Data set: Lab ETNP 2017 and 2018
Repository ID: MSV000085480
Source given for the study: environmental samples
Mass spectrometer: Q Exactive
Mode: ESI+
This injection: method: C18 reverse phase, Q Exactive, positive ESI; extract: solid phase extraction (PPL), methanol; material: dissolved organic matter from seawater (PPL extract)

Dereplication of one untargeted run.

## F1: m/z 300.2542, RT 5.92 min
**S [50-100%]** 268.2271 [C16H30NO2+ loss of CH4O]
**M [10-50%]** 81.0700 [C6H9+], 95.0855 [C7H11+], 109.1012 [C8H13+], 121.1014 [C9H13+], 130.1590 [C8H20N+], 222.2217 [C15H28N+ loss of C2H6O3]
**W [0-10%]** 135.1169 [C10H15+], 205.1949 [C15H25+ loss of C2H9NO3], 265.2162 [C17H29O2+ loss of H2O + NH3]
ID: Likely formula C17H33NO3 ([M+H]+, ion C17H34NO3+). Confidence 0.97.

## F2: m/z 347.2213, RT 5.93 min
**S [50-100%]** 315.1957 [C20H27O3+ loss of CH4O], 347.2208 [precursor]
**M [10-50%]** 95.0856 [C7H11+], 107.0856 [C8H11+], 121.1011 [C9H13+], 159.1168 [C12H15+], 266.1258, 287.2004 [C19H27O2+ loss of C2H4O2], 297.1850 [C20H25O2+ loss of CH6O2], 329.2111 [C21H29O3+ loss of H2O]
ID: The ion is C21H31O4+. Confidence 1.00.

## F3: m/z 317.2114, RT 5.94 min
**S [50-100%]** 317.2112 [precursor]
**M [10-50%]** 95.0855 [C7H11+], 107.0855 [C8H11+], 109.1012 [C8H13+], 119.0855 [C9H11+], 133.1012, 257.1539 [C17H21O2+ loss of C3H8O], 285.1476, 285.1848 [C19H25O2+ loss of CH4O], 299.2006 [C20H27O2+ loss of H2O]
ID: The ion is C20H29O3+. Confidence 1.00.

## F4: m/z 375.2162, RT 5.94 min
**S [50-100%]** 375.2147 [precursor]
**M [10-50%]** 81.0700 [C6H9+], 93.0699 [C7H9+], 95.0854 [C7H11+], 107.0854 [C8H11+], 109.1010 [C8H13+], 121.1010 [C9H13+], 137.0960 [C9H13O+], 145.1014, 343.1905 [C21H27O4+ loss of CH4O]
ID: The ion is C22H31O5+. Confidence 1.00.

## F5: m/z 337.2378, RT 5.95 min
**S [50-100%]** 95.0855 [C7H11+], 113.0960 [C7H13O+], 287.2001 [C19H27O2+ loss of CH6O2]
**M [10-50%]** 107.0855 [C8H11+], 119.0854 [C9H11+], 121.1011 [C9H13+], 133.1011, 227.1793 [C17H23+], 241.1950 [C18H25+ loss of C2H8O4], 301.2160 [C20H29O2+ loss of 2 H2O]
ID: The ion is C20H33O4+. Confidence 1.00.

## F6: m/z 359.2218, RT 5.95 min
**S [50-100%]** 359.2203 [precursor]
**M [10-50%]** 95.0855 [C7H11+], 107.0855 [C8H11+], 119.0855 [C9H11+], 133.1010, 145.1011, 157.1015 [C12H13+], 327.1957 [C21H27O3+ loss of CH4O]
**W [0-10%]** 93.0698 [C7H9+], 121.1011 [C9H13+]
ID: The ion is C22H31O4+. Confidence 1.00.

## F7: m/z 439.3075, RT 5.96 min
**S [50-100%]** 109.1012 [C8H13+]
**M [10-50%]** 81.0700 [C6H9+], 93.0699 [C7H9+], 95.0491 [C6H7O+], 95.0855 [C7H11+], 107.0855 [C8H11+], 109.0648 [C7H9O+], 137.0597 [C8H9O2+], 159.1167 [C12H15+], 169.0861 [C9H13O3+]
ID: Likely formula C25H42O6 ([M+H]+, ion C25H43O6+). Confidence 0.95.

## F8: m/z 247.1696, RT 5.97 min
**S [50-100%]** 247.1694 [precursor]
**M [10-50%]** 119.0855 [C9H11+], 145.1012, 159.1169 [C12H15+ loss of C4H8O2], 173.1325 [C13H17+ loss of C3H6O2], 187.1478 [C14H19+ loss of C2H4O2], 191.1067 [C12H15O2+ loss of C4H8], 201.1637 [C15H21+ loss of CH2O2], 215.1068, 229.1585 [C16H21O+ loss of H2O]
ID: The ion is C16H23O2+. Confidence 1.00.

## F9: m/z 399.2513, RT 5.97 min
**S [50-100%]** 199.0730 [C6H16O5P+]
**M [10-50%]** 83.0857 [C6H11+], 98.9842 [H4O4P+], 101.0961 [C6H13O+], 143.0104 [C2H8O5P+], 296.2949, 299.1618 [C12H28O6P+]
**W [0-10%]** 124.9999 [C2H6O4P+], 243.0993 [C8H20O6P+], 399.2522 [precursor]
ID: C18H39O7P, [M+H]+: Tri(butoxyethyl)phosphate or an isomer (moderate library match). CCCCOCCOP(=O)(OCCOCCCC)OCCOCCCC. Class: Organic phosphoric acids and derivatives.

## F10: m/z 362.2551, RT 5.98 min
**S [50-100%]** 111.0441 [C6H7O2+], 115.0754 [C6H11O2+], 129.0546 [C6H9O3+], 161.0810 [C7H13O4+]
**M [10-50%]** 101.0598 [C5H9O2+], 135.1167 [C10H15+], 143.0703 [C7H11O3+], 143.1069 [C8H15O2+], 153.1274 [C10H17O+], 185.1537 [C11H21O2+]
ID: Likely formula C18H32O6 ([M+NH4]+, ion C18H36NO6+). Class: Fatty Acyls. Confidence 0.99.

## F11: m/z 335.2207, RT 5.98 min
**S [50-100%]** 89.0597, 335.2220 [precursor]
**M [10-50%]** 95.0855 [C7H11+], 109.1013 [C8H13+], 133.0860, 257.1901 [C18H25O+ loss of C2H6O3], 285.1845 [C19H25O2+ loss of CH6O2], 289.2161 [C19H29O2+ loss of CH2O2], 303.1955 [C19H27O3+ loss of CH4O], 317.2119 [C20H29O3+ loss of H2O]
ID: Best ion formula, uncertain: C20H31O4+. Confidence 0.71.

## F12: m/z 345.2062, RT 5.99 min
**S [50-100%]** 345.2056 [precursor]
**M [10-50%]** 95.0856 [C7H11+], 109.1013 [C8H13+], 119.0856 [C9H11+], 121.1012 [C9H13+], 171.1167 [C13H15+], 271.1693 [C18H23O2+ loss of C3H6O2], 285.1853 [C19H25O2+ loss of C2H4O2], 313.1793 [C20H25O3+ loss of CH4O], 327.1957 [C21H27O3+ loss of H2O]
ID: The ion is C21H29O4+. Confidence 1.00.

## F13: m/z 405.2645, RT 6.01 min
**S [50-100%]** 81.0701 [C6H9+], 95.0856 [C7H11+], 107.0857 [C8H11+], 109.1011 [C8H13+], 119.0856 [C9H11+], 121.1011 [C9H13+], 133.1012, 145.1010, 405.2663 [precursor]
**M [10-50%]** 93.0697 [C7H9+]
ID: The ion is C24H37O5+. Confidence 0.98.

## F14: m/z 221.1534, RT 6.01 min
**S [50-100%]** 221.1537 [precursor]
**M [10-50%]** 107.0855 [C8H11+], 153.0910 [C9H13O2+ loss of C5H8], 165.0910 [C10H13O2+ loss of C4H8], 193.1587 [C13H21O+ loss of CO], 203.1431 [C14H19O+ loss of H2O]
**W [0-10%]** 119.0855 [C9H11+], 147.0805 [C10H11O+ loss of C4H10O], 179.1430 [C12H19O+ loss of C2H2O], 185.1325 [C14H17+ loss of 2 H2O]
ID: The ion is C14H21O2+. Confidence 1.00.

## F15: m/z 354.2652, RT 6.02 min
**S [50-100%]** 287.2007 [C19H27O2+ loss of CH9NO2], 319.2271 [C20H31O3+ loss of H2O + NH3]
**M [10-50%]** 109.1011 [C8H13+], 121.1012 [C9H13+], 227.1797 [C17H23+], 245.1903 [C17H25O+], 269.1899 [C19H25O+ loss of CH11NO3], 277.2158 [C18H29O2+ loss of C2H7NO2], 305.2115 [C19H29O3+ loss of CH7NO], 337.2374 [C20H33O4+ loss of NH3]
ID: Likely formula C20H32O4 ([M+NH4]+, ion C20H36NO4+). Confidence 0.96.

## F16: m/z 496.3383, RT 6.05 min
**S [50-100%]** 104.1070 [C5H14NO+], 184.0734 [C5H15NO4P+]
**M [10-50%]** 86.0965 [C5H12N+], 496.3424 [precursor]
**W [0-10%]** 81.0700 [C6H9+], 95.0857 [C7H11+], 107.0854 [C8H11+], 109.1013 [C8H13+], 124.9996 [C2H6O4P+], 478.3296 [C24H49NO6P+ loss of H2O]
ID: Level 3: LPC 16:0 | C24H50NO7P | [M+H]+.

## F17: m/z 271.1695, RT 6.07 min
**S [50-100%]** 133.1012, 271.1694 [precursor]
**M [10-50%]** 151.0755 [C9H11O2+], 211.1484 [C16H19+ loss of C2H4O2]
**W [0-10%]** 121.1011 [C9H13+], 157.1012 [C12H13+], 169.1010 [C13H13+], 173.1324 [C13H17+ loss of C5H6O2], 197.1322 [C15H17+ loss of C3H6O2], 253.1951
ID: The ion is C18H23O2+. Confidence 1.00.

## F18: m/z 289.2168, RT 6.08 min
**S [50-100%]** 133.1011, 145.1012, 187.1481 [C14H19+], 289.2162 [precursor]
**M [10-50%]** 95.0855 [C7H11+], 109.1013 [C8H13+], 119.0855 [C9H11+], 147.1167 [C11H15+], 159.1168 [C12H15+], 201.1638 [C15H21+ loss of C4H8O2]
ID: The ion is C19H29O2+. Confidence 1.00.

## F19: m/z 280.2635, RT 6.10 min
**S [50-100%]** 81.0701 [C6H9+], 95.0856 [C7H11+], 109.1012 [C8H13+], 245.2265 [C18H29+ loss of H2O + NH3], 263.2372 [C18H31O+ loss of NH3]
**M [10-50%]** 83.0857 [C6H11+], 97.1012 [C7H13+], 123.1168 [C9H15+], 133.1013, 280.2635 [precursor]
ID: The ion is C18H34NO+. Class: Fatty Acyls. Confidence 0.99.

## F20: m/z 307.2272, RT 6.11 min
**S [50-100%]** 275.2007 [C18H27O2+ loss of CH4O]
**M [10-50%]** 81.0700 [C6H9+], 107.0856 [C8H11+], 163.1116 [C11H15O+], 191.1072 [C12H15O2+], 247.1693 [C16H23O2+ loss of C3H8O], 247.2063 [C17H27O+ loss of C2H4O2], 275.1655, 289.2165 [C19H29O2+ loss of H2O], 307.2271 [precursor]
ID: Likely formula C19H30O3 ([M+H]+, ion C19H31O3+). Confidence 0.88.
